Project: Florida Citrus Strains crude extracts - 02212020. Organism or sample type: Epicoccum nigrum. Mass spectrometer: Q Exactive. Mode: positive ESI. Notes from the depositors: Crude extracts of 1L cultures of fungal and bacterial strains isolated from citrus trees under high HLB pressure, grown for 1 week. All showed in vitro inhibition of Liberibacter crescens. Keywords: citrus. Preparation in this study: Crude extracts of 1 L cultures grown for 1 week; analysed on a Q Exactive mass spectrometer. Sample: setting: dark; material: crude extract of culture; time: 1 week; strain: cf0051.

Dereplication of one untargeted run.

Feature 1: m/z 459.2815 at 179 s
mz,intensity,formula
87.045,77,C4H7O2+
89.061,999,C4H9O2+
131.071,21,
133.087,575,C6H13O3+
177.113,139,C8H17O4+
Composition C20H43O11+; not identified further.

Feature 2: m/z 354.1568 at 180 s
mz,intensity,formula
97.029,369,C5H5O2+
111.045,329,C6H7O2+
132.081,123,C9H10N+
160.076,999,C10H10NO+
178.087,789,C10H12NO2+
232.098,131,C13H14NO3+
286.108,322,C16H16NO4+ (loss of CH8O3)
304.119,315,C16H18NO5+ (loss of CH6O2)
318.135,198,C17H20NO5+ (loss of 2 H2O)
336.145,136,C17H22NO6+ (loss of H2O)
Ion C17H24NO7+, likely [M+H]+ of C17H23NO7; structure open.

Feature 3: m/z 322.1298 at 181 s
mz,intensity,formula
97.029,205,C5H5O2+
132.045,59,C8H6NO+
132.081,121,C9H10N+
160.076,999,C10H10NO+
178.087,666,C10H12NO2+
232.097,76,C13H14NO3+ (loss of C3H6O3)
244.098,75,C14H14NO3+ (loss of C2H6O3)
286.108,137,C16H16NO4+ (loss of 2 H2O)
304.119,343,C16H18NO5+ (loss of H2O)
322.130,179,precursor
Composition C16H20NO6+; not identified further.

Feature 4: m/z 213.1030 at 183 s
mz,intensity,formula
167.061,26,
185.072,322,C11H9N2O+ (loss of C2H4)
195.092,999,C13H11N2+ (loss of H2O)
213.102,440,precursor
Ion C13H13N2O+, likely [M+H]+ of C13H12N2O; structure open.

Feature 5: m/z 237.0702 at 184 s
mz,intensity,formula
82.066,106,C5H8N+
100.077,53,C5H10NO+
178.033,999,C9H8NOS+ (loss of C2H5NO)
191.119,47,
195.059,488,C9H11N2OS+ (loss of C2H2O)
209.129,184,
219.065,44,
219.115,27,
220.044,64,C11H10NO2S+ (loss of NH3)
237.070,380,precursor
Ion C11H13N2O2S+, likely [M+H]+ of C11H12N2O2S; structure open.

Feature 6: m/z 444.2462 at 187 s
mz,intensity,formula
89.061,619,C4H9O2+
99.045,293,C5H7O2+
133.087,398,C6H13O3+
145.050,999,C6H9O4+
177.113,102,C8H17O4+
189.076,231,C8H13O5+
233.103,302,C10H17O6+
277.130,163,
327.203,118,C14H31O8+
409.208,146,C18H33O10+ (loss of H2O + NH3)
Ion C18H38NO11+, likely [M+NH4]+ of C18H34O11; structure open.
Ranked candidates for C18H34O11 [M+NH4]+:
O=C(O)CCC(=O)OCCOCCOCCOCCOCCOCCOCCO (in silico) 0.15
none of these 0.85

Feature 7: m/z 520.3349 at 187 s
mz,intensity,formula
87.045,87,C4H7O2+
89.061,999,C4H9O2+ (*CCOCCO)
131.071,37,C6H11O3+
133.087,672,C6H13O3+ (*CCOCCOCCO)
177.113,193,C8H17O4+ (*CCOCCOCCOCCO)
221.139,30,C10H21O5+ (*CCOCCOCCOCCOCCO)
503.308,129,C22H47O12+ (loss of NH3)
[M+NH4]+ of undecaethylene glycol (C22H46O12); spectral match. OCCOCCOCCOCCOCCOCCOCCOCCOCCOCCOCCO A positional isomer or stereoisomer could give the same spectrum.

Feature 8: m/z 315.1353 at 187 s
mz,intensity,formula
169.077,26,
185.072,24,
211.087,152,C13H11N2O+
235.087,23,
239.082,250,C14H11N2O2+ (loss of C3H8O2)
247.087,28,
265.098,31,
283.109,999,C16H15N2O3+ (loss of CH4O)
315.135,58,precursor
Ion C17H19N2O4+, likely [M+H]+ of C17H18N2O4; structure open. Class: Harmala alkaloids.
Ranked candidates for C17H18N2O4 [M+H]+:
COC(CC(=O)c1nccc2c1[nH]c1ccccc12)C(O)CO (in silico) 0.18
none of these 0.82

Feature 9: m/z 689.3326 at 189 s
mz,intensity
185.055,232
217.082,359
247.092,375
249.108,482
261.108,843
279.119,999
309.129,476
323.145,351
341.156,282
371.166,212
Not annotated.

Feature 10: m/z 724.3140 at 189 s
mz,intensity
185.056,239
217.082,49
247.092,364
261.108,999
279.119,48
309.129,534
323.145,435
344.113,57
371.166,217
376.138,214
Not annotated.

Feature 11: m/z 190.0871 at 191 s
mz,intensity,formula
117.070,20,C9H9+ (loss of C2H3NO2)
118.066,206,C8H8N+ (loss of C3H4O2)
130.066,999,C9H8N+ (loss of C2H4O2)
143.074,24,
144.081,710,C10H10N+ (loss of CH2O2)
160.076,44,C10H10NO+ (loss of CH2O)
172.076,335,C11H10NO+ (loss of H2O)
190.087,120,precursor
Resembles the [M+H]+ spectrum of Indolelactic acid (O=C(O)C(O)Cc1c[nH]c2ccccc12, m/z 206.0812); the precursor differs by -O. 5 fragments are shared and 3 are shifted. That gives C11H11NO2 ([M+H]+). The scaffold is a hypothesis.

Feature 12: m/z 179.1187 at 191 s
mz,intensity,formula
133.048,16,
133.085,35,
135.092,18,
136.100,522,C8H12N2+•
137.080,22,
138.056,44,
151.076,32,
161.080,109,
161.108,42,C10H13N2+ (loss of H2O)
179.119,999,precursor
Composition C10H15N2O+; not identified further. Possibly formed in the source.
